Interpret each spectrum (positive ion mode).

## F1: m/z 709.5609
{95.0855, 15} <C7H11+> / {109.0982, 11} / {121.1013, 5} <C9H13+> / {123.1162, 7} <C9H15+> / {133.0998, 7} <C10H13+> / {135.1179, 6} / {137.1289, 7} / {147.1176, 8} <C11H15+> / {149.1318, 6} <C11H17+> / {151.1466, 4} / {155.1424, 5} <C10H19O+> / {161.1314, 9} <C12H17+> / {163.1492, 9} / {165.1628, 6} <C12H21+> / {175.1449, 12} / {177.1633, 4} <C13H21+> / {179.1830, 7} / {184.0708, 10} / {185.0774, 4} / {189.1609, 5} / {217.1944, 4} / {245.2264, 59} <C18H29+> / {246.2276, 14} / {263.2355, 100} <C18H31O+> / {264.2419, 18} / {265.2426, 5} / {337.2721, 36} <C21H37O3+> / {338.2816, 9}
Call: The ion is C42H77O8+. Estimated probability 1.00. RT = 7.9 min

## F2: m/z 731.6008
{184.0329, 4} / {184.0720, 67} <C5H15NO4P+> / {185.0816, 3} / {375.2387, 4} / {377.2675, 100} / {378.2329, 4} / {378.2678, 11} / {379.2873, 52} / {380.2888, 7}
Call: Fragments are those of a sphingomyelin. Mass fits SM 36:1;O2, C41H83N2O6P, as [M+H]+. RT = 8.5 min

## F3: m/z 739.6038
{377.2668, 5} / {379.2806, 50} <C21H40NaO4+> / {380.2848, 14} / {381.2963, 100} / {382.2997, 24} / {383.3022, 3}
Call: The ion is C42H84NaO8+. Class: Glycerolipids. Estimated probability 0.95. RT = 8.8 min

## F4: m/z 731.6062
{184.0728, 100} <C5H15NO4P+> / {185.0846, 4} / {377.2650, 35} / {378.2709, 6} / {379.2791, 11}
Call: Level 3: SM 36:1;O2 | C41H83N2O6P | [M+H]+. Sum composition; the individual chains are not resolved. RT = 8.9 min

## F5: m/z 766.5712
{104.1044, 4} / {109.0952, 4} / {133.0874, 4} / {134.0476, 4} / {159.1358, 4} / {184.0727, 100} <C5H15NO4P+> / {185.0766, 10} / {197.1891, 4} <C13H25O+> / {267.2619, 4} / {379.2817, 7} <C23H39O4+> / {381.2859, 4} / {385.2310, 6} / {407.2671, 4} / {407.3181, 23} / {408.3098, 20} <C24H42NO4+> / {409.3283, 5} <C25H45O4+> / {445.2146, 4}
Call: Level 3: PC O-36:5 | C44H80NO7P | [M+H]+. RT = 9.0 min

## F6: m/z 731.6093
{184.0732, 100} <C5H15NO4P+> / {377.2692, 13} / {379.2822, 11}
Call: Lipid: SM 36:1;O2 (C41H83N2O6P, [M+H]+). RT = 9.0 min

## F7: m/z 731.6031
{184.0721, 100} <C5H15NO4P+> / {185.0763, 13} / {375.2892, 4} / {377.2347, 3} / {377.2686, 13} / {378.2590, 4} / {379.2893, 10}
Call: [M+H]+ of SM 36:1;O2, C41H83N2O6P (rule-based lipid annotation). RT = 9.1 min

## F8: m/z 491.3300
{87.0270, 4} / {89.0283, 4} / {95.0648, 4} / {99.0266, 4} / {116.0524, 10} <C5H10NS+> / {120.0805, 32} <C8H10N+> / {121.0816, 4} / {166.0840, 20} / {172.0723, 4} / {174.0898, 12} <C11H12NO+> / {174.1222, 5} / {206.0629, 22} <C11H12NOS+> / {207.0669, 6} / {238.2580, 6} / {239.2702, 4} / {240.2687, 32} <C16H34N+> / {241.2683, 6} / {252.2609, 5} / {264.2684, 8} <C18H34N+> / {281.2317, 7} / {298.2548, 100} / {299.2570, 28} / {300.2362, 7} <C17H34NOS+> / {301.2432, 4} / {342.3126, 11} / {388.3248, 12} / {389.3202, 6} / {491.3291, 9} <C28H47N2O3S+ precursor>
Call: C28H47N2O3S+; most likely C28H46N2O3S as [M+H]+. No structure assigned. Class: Carboxylic acids and derivatives. Estimated probability 0.96. RT = 9.1 min.
Structure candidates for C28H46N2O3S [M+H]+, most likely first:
CCCCCCCCCCCCCCCC1NC(C(=O)NC(Cc2ccccc2)C(=O)O)CS1 (in silico) (0.19)
not listed (0.81)

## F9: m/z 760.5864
{104.1068, 16} <C5H14NO+> / {147.0989, 8} / {184.0736, 100} <C5H15NO4P+> / {186.0762, 5} / {189.1307, 4} / {195.1068, 4} / {306.2783, 5} <C20H36NO+> / {480.2957, 4} / {480.3517, 21}
Call: PC 34:1, C42H82NO8P, [M+H]+; phosphatidylcholine by its class-specific fragments. RT = 9.3 min

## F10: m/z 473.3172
{173.0366, 5} <C7H10O3P+> / {249.0676, 58} / {250.0682, 12} / {305.1292, 100} <C17H22O3P+> / {306.1352, 16} / {361.1499, 10} / {361.1919, 88} <C21H30O3P+> / {362.1995, 14} <C21H31O3P+•> / {417.2548, 12} <C25H38O3P+ (C4H8 lost)>
Call: C29H46O3P+; most likely C29H45O3P as [M+H]+. No structure assigned. Class: Benzene and substituted derivatives. Estimated probability 0.93. RT = 9.5 min.
Structure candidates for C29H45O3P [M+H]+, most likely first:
CC(C)(C)c1ccc(OP(C)(=O)Oc2ccc(C(C)(C)C)cc2C(C)(C)C)c(C(C)(C)C)c1 (0.25)
bis(2,4-ditert-butylphenyl) methyl phosphite, COP(Oc1ccc(C(C)(C)C)cc1C(C)(C)C)Oc1ccc(C(C)(C)C)cc1C(C)(C)C (0.14)
Cc1cc(C(C)(C)C)c(OP(O)Oc2ccc(C(C)(C)C)cc2C(C)(C)C)c(C(C)(C)C)c1 (0.11)
not listed (0.50)

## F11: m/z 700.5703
{184.0726, 16} / {252.2655, 10} / {264.2684, 100} <C18H34N+> / {265.2691, 9} / {282.2794, 19} <C18H36NO+> / {283.2819, 4} / {315.2263, 3} / {337.2687, 5} / {502.4955, 4} <C34H64NO+> / {504.5090, 4} / {520.5242, 9} / {682.5721, 5}
Call: Level 3: HexCer 18:1;O2/16:0 | C40H77NO8 | [M+H]+. RT = 10.6 min

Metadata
Organism: Mus musculus
Instrument: maXis
Background: antibiotic treated (ampicillin, vancomycin, neomycin, metronidazole)
Method: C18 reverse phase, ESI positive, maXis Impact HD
Health: healthy
Material: stomach
Treatment: gavage of Taurocholic acid
Extract: methanol-water (7:3)
Dataset: Antibiotic Mice All Tissue
